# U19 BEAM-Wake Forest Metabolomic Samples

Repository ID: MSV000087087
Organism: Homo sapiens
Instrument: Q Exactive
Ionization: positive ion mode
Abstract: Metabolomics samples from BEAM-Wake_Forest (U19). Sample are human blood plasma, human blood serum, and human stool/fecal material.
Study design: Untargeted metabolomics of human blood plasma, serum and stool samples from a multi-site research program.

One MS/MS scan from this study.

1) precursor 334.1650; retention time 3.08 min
318.2061;14 299.1495;17 283.1539;9 282.1205;23 281.1387;7 [C15H21O5+ (loss of C3H3N)] 281.1172;100 [C18H17O3+ (loss of 2 H2O + NH3)] 263.1066;16 [C18H15O2+ (loss of H9NO3)] 210.1129;18 [C11H16NO3+] 205.0862;14 [C12H13O3+] 187.0757;22 [C12H11O2+] 175.0967;10 [C8H15O4+] 163.1117;7 [C11H15O+] 157.0860;9 [C8H13O3+] 145.0650;9 [C10H9O+] 137.0600;6 [C8H9O2+] 135.0807;7 [C9H11O+] 133.1014;7 [C10H13+] 133.0651;54 [C9H9O+] 127.0754;7 [C7H11O2+] 125.0963;9 [C8H13O+] 125.0599;12 [C7H9O2+] 123.0806;12 [C8H11O+] 121.0650;10 [C8H9O+] 111.0806;8 [C7H11O+] 109.0649;12 [C7H9O+] 107.0856;9 [C8H11+] 107.0492;33 [C7H7O+] 105.0699;7 [C8H9+] 99.0441;10 [C5H7O2+] 97.0649;9 [C6H9O+] 95.0855;11 [C7H11+] 95.0491;7 [C6H7O+] 85.0648;8 [C5H9O+] 83.0856;9 [C6H11+] 83.0491;7 [C5H7O+] 81.0700;10 [C6H9+]

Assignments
1 (334.1650): C18H24NO5+; most likely C18H20O5 as [M+NH4]+. No structure assigned.
